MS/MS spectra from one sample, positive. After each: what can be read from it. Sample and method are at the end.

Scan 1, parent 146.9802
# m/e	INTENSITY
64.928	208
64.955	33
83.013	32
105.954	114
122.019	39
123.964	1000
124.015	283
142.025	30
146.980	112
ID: No annotation. Retention time: 6.9 min.

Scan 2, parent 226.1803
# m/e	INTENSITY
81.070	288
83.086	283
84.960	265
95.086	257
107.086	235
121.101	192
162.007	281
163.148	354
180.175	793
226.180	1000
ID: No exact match. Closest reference: FA 13:1;O2 ([M+H-H2O]+ 227.1642), shifted by -0.9840 (+HN -O). (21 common, 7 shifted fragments) That gives C13H24NO2+. Treat the relationship as a lead only. Retention time: 5.5 min.
Peak formulas, by exact mass: 81.070 C6H9+; 83.086 C6H11+; 95.086 C7H11+; 107.086 C8H11+; 121.101 C9H13+; 163.148 C12H19+ loss of CH5NO2; 180.175 C12H22N+ loss of CH2O2; 226.180 C13H24NO2+ precursor

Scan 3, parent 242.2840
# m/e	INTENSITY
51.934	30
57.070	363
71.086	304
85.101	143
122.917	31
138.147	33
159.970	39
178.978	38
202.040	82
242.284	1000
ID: Ion formula C16H36N+; adduct and structure open. Likely class: Organonitrogen compounds. Retention time: 6.8 min.
Peak formulas, by exact mass: 57.070 C4H9+; 71.086 C5H11+; 85.101 C6H13+; 242.284 C16H36N+ precursor

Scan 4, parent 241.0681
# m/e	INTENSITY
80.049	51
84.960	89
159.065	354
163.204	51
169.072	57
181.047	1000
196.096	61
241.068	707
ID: [M+Na]+ of C9H14O6: triacetin, CC(=O)OCC(COC(C)=O)OC(C)=O, or an isomer much like it. Retention time: 0.1 min.
Candidates for C9H14O6 [M+Na]+, with the chance of each: triacetin, CC(=O)OCC(COC(C)=O)OC(C)=O: 44%; something else: 56%
Peak formulas, by exact mass: 159.065 C7H11O4+ loss of C2H3NaO2; 181.047 C7H10NaO4+ loss of C2H4O2; 241.068 C9H14NaO6+ precursor

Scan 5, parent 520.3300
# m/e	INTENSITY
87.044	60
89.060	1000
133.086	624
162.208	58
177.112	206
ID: Best structure, with high confidence: undecaethylene glycol, OCCOCCOCCOCCOCCOCCOCCOCCOCCOCCOCCO (C22H46O12, [M+NH4]+). Retention time: 4.1 min.
Candidates for C22H46O12 [M+NH4]+, with the chance of each: undecaethylene glycol, OCCOCCOCCOCCOCCOCCOCCOCCOCCOCCOCCO: 96%; something else: 4%
Peak formulas, by exact mass: 87.044 C4H7O2+; 89.060 C4H9O2+; 133.086 C6H13O3+; 177.112 C8H17O4+

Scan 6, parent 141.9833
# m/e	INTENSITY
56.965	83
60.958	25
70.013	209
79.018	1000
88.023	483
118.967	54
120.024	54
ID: Unknown. Retention time: 6.0 min.

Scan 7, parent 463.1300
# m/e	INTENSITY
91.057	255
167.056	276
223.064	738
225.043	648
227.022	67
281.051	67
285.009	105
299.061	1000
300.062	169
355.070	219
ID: Ion formula C23H22F3N2O3S+; adduct and structure open. Retention time: 8.3 min.
Peak formulas, by exact mass: 91.057 C4H11S+; 281.051 C16H7F2N2O+

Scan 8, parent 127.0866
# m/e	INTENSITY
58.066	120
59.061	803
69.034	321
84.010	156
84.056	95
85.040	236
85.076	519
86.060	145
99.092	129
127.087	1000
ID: Ion formula C6H11N2O+; adduct and structure open. Retention time: 8.3 min.
Peak formulas, by exact mass: 58.066 C3H8N+ loss of C3H3NO; 59.061 C2H7N2+ loss of C4H4O; 69.034 C4H5O+ loss of C2H6N2; 85.040 C3H5N2O+ loss of C3H6; 85.076 C4H9N2+ loss of C2H2O; 86.060 C4H8NO+ loss of C2H3N; 99.092 C5H11N2+ loss of CO; 127.087 C6H11N2O+ precursor

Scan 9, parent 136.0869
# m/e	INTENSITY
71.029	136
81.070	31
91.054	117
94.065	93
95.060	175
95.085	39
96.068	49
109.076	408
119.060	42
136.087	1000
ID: Ion formula C7H10N3+; adduct and structure open. Retention time: 6.7 min.
Peak formulas, by exact mass: 81.070 C6H9+ loss of CHN3; 94.065 C6H8N+ loss of CH2N2; 95.060 C5H7N2+ loss of C2H3N; 109.076 C6H9N2+ loss of HCN; 119.060 C7H7N2+ loss of NH3; 136.087 C7H10N3+ precursor

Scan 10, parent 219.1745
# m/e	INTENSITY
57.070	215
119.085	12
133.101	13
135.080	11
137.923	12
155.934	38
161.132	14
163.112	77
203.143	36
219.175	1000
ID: Ion formula C15H23O+; adduct and structure open. Retention time: 7.4 min.
Peak formulas, by exact mass: 57.070 C4H9+; 119.085 C9H11+; 133.101 C10H13+ loss of C5H10O; 135.080 C9H11O+ loss of C6H12; 161.132 C12H17+ loss of C3H6O; 163.112 C11H15O+ loss of C4H8; 203.143 C14H19O+ loss of CH4; 219.175 C15H23O+ precursor

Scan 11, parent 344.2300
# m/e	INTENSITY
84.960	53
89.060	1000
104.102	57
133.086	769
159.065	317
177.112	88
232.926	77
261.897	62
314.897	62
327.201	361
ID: Best structure, with high confidence: heptaethylene glycol, OCCOCCOCCOCCOCCOCCOCCO (C14H30O8, [M+NH4]+). Likely class: Organooxygen compounds. Retention time: 3.5 min.
Candidates for C14H30O8 [M+NH4]+, with the chance of each: heptaethylene glycol, OCCOCCOCCOCCOCCOCCOCCO: 93%; something else: 7%
Peak formulas, by exact mass: 89.060 C4H9O2+; 133.086 C6H13O3+; 159.065 C7H11O4+; 177.112 C8H17O4+; 327.201 C14H31O8+ loss of NH3

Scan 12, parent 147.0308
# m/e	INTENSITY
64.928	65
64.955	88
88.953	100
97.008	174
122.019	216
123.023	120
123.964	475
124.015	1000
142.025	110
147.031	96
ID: Unassigned. Retention time: 4.7 min.

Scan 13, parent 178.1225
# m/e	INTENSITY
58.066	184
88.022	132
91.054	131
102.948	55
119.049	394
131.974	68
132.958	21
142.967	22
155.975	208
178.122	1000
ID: Ion formula C11H16NO+; adduct and structure open. Retention time: 3.2 min.
Candidates for C11H16NO [M]+, with the chance of each: trimethyl(phenacyl)azanium, C[N+](C)(C)CC(=O)c1ccccc1: 23%; (3-formylphenyl)methyl-trimethylazanium, C[N+](C)(C)Cc1cccc(C=O)c1: 18%; (2-formylphenyl)methyl-trimethylazanium, C[N+](C)(C)Cc1ccccc1C=O: 17%; (4-formylphenyl)methyl-trimethylazanium, C[N+](C)(C)Cc1ccc(C=O)cc1: 4%; something else: 38%
Peak formulas, by exact mass: 58.066 C3H8N+; 91.054 C7H7+ loss of C4H9NO; 119.049 C8H7O+ loss of C3H9N; 178.122 C11H16NO+ precursor

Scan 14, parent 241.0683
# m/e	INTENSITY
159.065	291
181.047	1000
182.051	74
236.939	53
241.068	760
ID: [M+Na]+ of C9H14O6: triacetin, CC(=O)OCC(COC(C)=O)OC(C)=O, or an isomer much like it. Likely class: Glycerolipids. Retention time: 1.1 min.
Candidates for C9H14O6 [M+Na]+, with the chance of each: triacetin, CC(=O)OCC(COC(C)=O)OC(C)=O: 45%; something else: 55%
Peak formulas, by exact mass: 159.065 C7H11O4+ loss of C2H3NaO2; 181.047 C7H10NaO4+ loss of C2H4O2; 241.068 C9H14NaO6+ precursor

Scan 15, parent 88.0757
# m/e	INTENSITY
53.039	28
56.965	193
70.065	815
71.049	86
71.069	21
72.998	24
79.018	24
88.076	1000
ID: Likely formula C4H9NO ([M+H]+, ion C4H10NO+). Retention time: 4.3 min.
Candidates for C4H9NO [M+H]+, with the chance of each: 3-iminobutan-2-ol, CC(=N)C(C)O: 13%; 4-iminobutan-2-ol, CC(O)CC=N: 8%; 4-iminobutan-1-ol, N=CCCCO: 5%; something else: 74%
Peak formulas, by exact mass: 70.065 C4H8N+ loss of H2O; 71.049 C4H7O+ loss of NH3; 88.076 C4H10NO+ precursor

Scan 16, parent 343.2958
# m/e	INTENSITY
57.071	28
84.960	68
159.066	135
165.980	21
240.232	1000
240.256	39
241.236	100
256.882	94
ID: Ion formula C19H39N2O3+; adduct and structure open. Likely class: Carboxylic acids and derivatives. Retention time: 5.8 min.
Peak formulas, by exact mass: 240.232 C15H30NO+

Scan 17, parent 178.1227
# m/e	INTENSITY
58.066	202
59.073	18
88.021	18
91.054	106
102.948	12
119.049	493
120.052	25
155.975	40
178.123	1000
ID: Ion formula C11H16NO+; adduct and structure open. Likely class: Benzene and substituted derivatives. Retention time: 0.3 min.
Candidates for C11H16NO [M]+, with the chance of each: (3-formylphenyl)methyl-trimethylazanium, C[N+](C)(C)Cc1cccc(C=O)c1: 34%; (2-formylphenyl)methyl-trimethylazanium, C[N+](C)(C)Cc1ccccc1C=O: 27%; trimethyl(phenacyl)azanium, C[N+](C)(C)CC(=O)c1ccccc1: 16%; (4-formylphenyl)methyl-trimethylazanium, C[N+](C)(C)Cc1ccc(C=O)cc1: 4%; something else: 19%
Peak formulas, by exact mass: 58.066 C3H8N+; 91.054 C7H7+ loss of C4H9NO; 119.049 C8H7O+ loss of C3H9N; 178.123 C11H16NO+ precursor

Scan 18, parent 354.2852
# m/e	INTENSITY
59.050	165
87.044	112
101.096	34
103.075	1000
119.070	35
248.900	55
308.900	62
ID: Likely formula C17H36O6 ([M+NH4]+, ion C17H40NO6+). Likely class: Organooxygen compounds. Retention time: 6.7 min.
Candidates for C17H36O6 [M+NH4]+, with the chance of each: CCCCOCCOCCOCOCCOCCOCCCC: 42%; something else: 58%
Peak formulas, by exact mass: 59.050 C3H7O+; 87.044 C4H7O2+; 103.075 C5H11O2+

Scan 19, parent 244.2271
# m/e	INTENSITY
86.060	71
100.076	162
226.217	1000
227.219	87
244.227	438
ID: Likely formula C14H29NO2 ([M+H]+, ion C14H30NO2+). Retention time: 5.3 min.
Peak formulas, by exact mass: 86.060 C4H8NO+; 100.076 C5H10NO+; 226.217 C14H28NO+ loss of H2O; 244.227 C14H30NO2+ precursor

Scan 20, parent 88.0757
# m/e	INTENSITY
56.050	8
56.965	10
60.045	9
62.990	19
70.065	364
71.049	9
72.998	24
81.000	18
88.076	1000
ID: Likely formula C4H9NO ([M+H]+, ion C4H10NO+). Retention time: 5.7 min.
Candidates for C4H9NO [M+H]+, with the chance of each: 3-iminobutan-2-ol, CC(=N)C(C)O: 13%; 4-iminobutan-2-ol, CC(O)CC=N: 8%; 4-iminobutan-1-ol, N=CCCCO: 5%; something else: 74%
Peak formulas, by exact mass: 70.065 C4H8N+ loss of H2O; 88.076 C4H10NO+ precursor

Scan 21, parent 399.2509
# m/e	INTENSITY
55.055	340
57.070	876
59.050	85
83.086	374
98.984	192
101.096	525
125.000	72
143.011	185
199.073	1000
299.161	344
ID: Best structure, with high confidence: Tri(butoxyethyl)phosphate, CCCCOCCOP(=O)(OCCOCCCC)OCCOCCCC (C18H39O7P, [M+H]+). Retention time: 7.4 min.
Candidates for C18H39O7P [M+H]+, with the chance of each: Tri(butoxyethyl)phosphate, CCCCOCCOP(=O)(OCCOCCCC)OCCOCCCC: 97%; something else: 3%
Peak formulas, by exact mass: 55.055 C4H7+; 57.070 C4H9+; 59.050 C3H7O+; 83.086 C6H11+; 98.984 H4O4P+; 101.096 C6H13O+; 125.000 C2H6O4P+; 143.011 C2H8O5P+; 199.073 C6H16O5P+; 299.161 C12H28O6P+

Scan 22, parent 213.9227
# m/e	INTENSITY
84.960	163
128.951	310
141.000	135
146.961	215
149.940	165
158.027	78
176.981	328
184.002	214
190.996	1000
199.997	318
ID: Not annotated. Retention time: 0.3 min.

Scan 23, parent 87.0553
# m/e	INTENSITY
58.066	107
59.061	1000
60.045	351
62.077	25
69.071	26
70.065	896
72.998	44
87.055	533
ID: Likely formula C3H6N2O ([M+H]+, ion C3H7N2O+). Likely class: Carboxylic acids and derivatives. Retention time: 8.2 min.
Candidates for C3H6N2O [M+H]+, with the chance of each: N-methanimidoyl-N-methylformamide, CN(C=N)C=O: 31%; 3-aminoazetidin-2-one, NC1CNC1=O: 7%; N-(methyliminomethyl)formamide, CN=CNC=O: 5%; something else: 57%
Peak formulas, by exact mass: 59.061 C2H7N2+ loss of CO; 60.045 C2H6NO+ loss of HCN; 87.055 C3H7N2O+ precursor

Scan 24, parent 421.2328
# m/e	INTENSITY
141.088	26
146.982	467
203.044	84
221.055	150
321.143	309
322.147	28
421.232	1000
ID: Likely formula C18H39O7P ([M+Na]+, ion C18H39NaO7P+). Likely class: Organic phosphoric acids and derivatives. Retention time: 7.4 min.
Candidates for C18H39O7P [M+Na]+, with the chance of each: Tri(butoxyethyl)phosphate, CCCCOCCOP(=O)(OCCOCCCC)OCCOCCCC: 17%; something else: 83%
Peak formulas, by exact mass: 141.088 C6H14NaO2+; 146.982 C2H5NaO4P+; 203.044 C6H13NaO4P+; 221.055 C6H15NaO5P+; 321.143 C12H27NaO6P+; 421.232 C18H39NaO7P+ precursor

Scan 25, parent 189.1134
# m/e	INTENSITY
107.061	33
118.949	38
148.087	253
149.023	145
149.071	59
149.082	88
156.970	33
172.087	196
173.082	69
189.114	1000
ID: Ion formula C10H13N4+; adduct and structure open. Retention time: 8.1 min.
Peak formulas, by exact mass: 107.061 C6H7N2+ loss of C4H6N2; 148.087 C8H10N3+ loss of C2H3N; 149.082 C7H9N4+ loss of C3H4; 172.087 C10H10N3+ loss of NH3; 173.082 C9H9N4+ loss of CH4; 189.114 C10H13N4+ precursor

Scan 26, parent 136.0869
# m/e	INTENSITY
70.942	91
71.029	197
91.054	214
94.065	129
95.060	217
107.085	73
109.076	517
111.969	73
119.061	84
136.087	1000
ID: Ion formula C7H10N3+; adduct and structure open. Retention time: 5.9 min.
Peak formulas, by exact mass: 94.065 C6H8N+ loss of CH2N2; 95.060 C5H7N2+ loss of C2H3N; 109.076 C6H9N2+ loss of HCN; 119.061 C7H7N2+ loss of NH3; 136.087 C7H10N3+ precursor

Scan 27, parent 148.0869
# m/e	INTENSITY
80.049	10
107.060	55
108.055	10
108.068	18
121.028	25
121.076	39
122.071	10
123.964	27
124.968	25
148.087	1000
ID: Ion formula C8H10N3+; adduct and structure open. Retention time: 8.1 min.
Peak formulas, by exact mass: 80.049 C5H6N+ loss of C3H4N2; 107.060 C6H7N2+ loss of C2H3N; 108.055 C5H6N3+ loss of C3H4; 108.068 C6H8N2+•; 121.076 C7H9N2+ loss of HCN; 122.071 C6H8N3+ loss of C2H2; 148.087 C8H10N3+ precursor

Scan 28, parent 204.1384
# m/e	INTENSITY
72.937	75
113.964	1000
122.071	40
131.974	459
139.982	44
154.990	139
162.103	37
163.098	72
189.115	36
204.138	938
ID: No annotation. Retention time: 7.1 min.

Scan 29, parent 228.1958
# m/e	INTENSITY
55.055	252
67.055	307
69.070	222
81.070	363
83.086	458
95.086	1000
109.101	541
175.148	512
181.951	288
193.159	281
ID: Ion formula C13H26NO2+; adduct and structure open. Retention time: 5.9 min.
Peak formulas, by exact mass: 55.055 C4H7+; 67.055 C5H7+; 69.070 C5H9+; 81.070 C6H9+; 83.086 C6H11+; 95.086 C7H11+; 109.101 C8H13+; 175.148 C13H19+ loss of 2 H2O + NH3; 193.159 C13H21O+ loss of H2O + NH3

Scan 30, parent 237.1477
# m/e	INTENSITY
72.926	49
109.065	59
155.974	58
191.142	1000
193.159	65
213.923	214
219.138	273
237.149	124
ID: Likely formula C14H20O3 ([M+H]+, ion C14H21O3+). Retention time: 6.1 min.
Peak formulas, by exact mass: 109.065 C7H9O+; 191.142 C13H19O+ loss of CH2O2; 193.159 C13H21O+ loss of CO2; 219.138 C14H19O2+ loss of H2O; 237.149 C14H21O3+ precursor

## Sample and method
Acquired on: Q Exactive
Run type: blank
Method: C18 RP-UHPLC positive, Q Exactive
Dataset: cheese cultures - Jan 2018
